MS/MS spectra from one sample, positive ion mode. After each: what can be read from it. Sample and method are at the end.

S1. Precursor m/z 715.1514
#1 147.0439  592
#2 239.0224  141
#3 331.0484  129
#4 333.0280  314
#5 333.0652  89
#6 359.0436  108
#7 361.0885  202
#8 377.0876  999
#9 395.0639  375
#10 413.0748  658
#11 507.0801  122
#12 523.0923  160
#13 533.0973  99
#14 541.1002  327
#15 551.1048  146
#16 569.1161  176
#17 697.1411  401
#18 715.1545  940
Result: The ion is best explained as C28H34F3O16S+. RT = 221 s.
Peak formulas, by exact mass: 715.1545 C28H34F3O16S+ precursor | 697.1411 C28H32F3O15S+ loss of H2O | 239.0224 C7H11O7S+ | 147.0439 C9H7O2+

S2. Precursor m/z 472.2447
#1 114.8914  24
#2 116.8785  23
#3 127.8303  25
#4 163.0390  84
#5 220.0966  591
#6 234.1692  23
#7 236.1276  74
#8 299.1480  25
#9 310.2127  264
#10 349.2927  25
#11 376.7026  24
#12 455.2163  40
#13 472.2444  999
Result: C25H34N3O6+; most likely C25H33N3O6 as [M+H]+. No structure assigned. Likely class: Phenols. RT = 226 s.
Peak formulas, by exact mass: 472.2444 C25H34N3O6+ precursor | 310.2127 C16H28N3O3+ | 236.1276 C13H18NO3+ | 220.0966 C12H14NO3+ | 163.0390 C9H7O3+
Possible structures for C25H33N3O6 [M+H]+ (probability): 0.43 O=C(C=Cc1ccc(O)c(O)c1)NCCCNCCCCNC(=O)CCc1ccc(O)c(O)c1 | 0.03 NCCCNCCCCN(C(=O)C=Cc1ccc(O)c(O)c1)C(=O)CCc1ccc(O)c(O)c1 | 0.54 something else

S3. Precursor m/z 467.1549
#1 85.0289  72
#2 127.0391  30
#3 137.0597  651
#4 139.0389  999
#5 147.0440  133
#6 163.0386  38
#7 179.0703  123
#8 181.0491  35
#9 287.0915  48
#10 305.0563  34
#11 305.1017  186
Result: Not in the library, but it fragments like Catechin 3-O-glucose (OCC1OC(OC2Cc3c(O)cc(O)cc3OC2c2ccc(O)c(O)c2)C(O)C(O)C1O) offset by +14.0157 = +CH2. So [M+H]+ of C22H26O11. Suggests one more CH2 (methylated form or homolog). The link is tentative. RT = 237 s.
Peak formulas, by exact mass: 305.1017 C16H17O6+ | 287.0915 C16H15O5+ | 181.0491 C9H9O4+ | 179.0703 C10H11O3+ | 163.0386 C9H7O3+ | 147.0440 C9H7O2+ | 139.0389 C7H7O3+ | 137.0597 C8H9O2+ | 127.0391 C6H7O3+ | 85.0289 C4H5O2+

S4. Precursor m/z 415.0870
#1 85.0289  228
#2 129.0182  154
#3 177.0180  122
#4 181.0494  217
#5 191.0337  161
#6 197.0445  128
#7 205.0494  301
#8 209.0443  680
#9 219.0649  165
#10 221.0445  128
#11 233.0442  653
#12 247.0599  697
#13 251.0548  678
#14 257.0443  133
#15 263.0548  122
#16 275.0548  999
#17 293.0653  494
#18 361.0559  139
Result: Composition C17H19O12+; not identified further. RT = 238 s.
Peak formulas, by exact mass: 361.0559 C17H13O9+ loss of 3 H2O | 293.0653 C14H13O7+ | 275.0548 C14H11O6+ | 263.0548 C13H11O6+ | 257.0443 C14H9O5+ | 251.0548 C12H11O6+ | 247.0599 C13H11O5+ | 233.0442 C12H9O5+ | 221.0445 C11H9O5+ | 219.0649 C12H11O4+ | 209.0443 C10H9O5+ | 205.0494 C11H9O4+ | 197.0445 C9H9O5+ | 191.0337 C10H7O4+ | 181.0494 C9H9O4+ | 177.0180 C9H5O4+ | 129.0182 C5H5O4+ | 85.0289 C4H5O2+

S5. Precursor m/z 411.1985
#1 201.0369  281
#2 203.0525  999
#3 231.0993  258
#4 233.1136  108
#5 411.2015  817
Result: C19H32NaO8+; most likely C19H32O8 as [M+Na]+. No structure assigned. RT = 243 s.
Peak formulas, by exact mass: 411.2015 C19H32NaO8+ precursor | 231.0993 C12H16NaO3+ | 203.0525 C6H12NaO6+ | 201.0369 C6H10NaO6+
Possible structures for C19H32O8 [M+Na]+ (probability): 0.12 Dihydroroseoside, CC(C=CC1(O)C(C)CC(=O)CC1(C)C)OC1OC(CO)C(O)C(O)C1O | 0.88 something else

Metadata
Organism: Saxifraga stolonifera
Acquired on: Orbitrap Fusion
Sample metadata: setting: botanical garden, adult live plants; material: leaf
Study: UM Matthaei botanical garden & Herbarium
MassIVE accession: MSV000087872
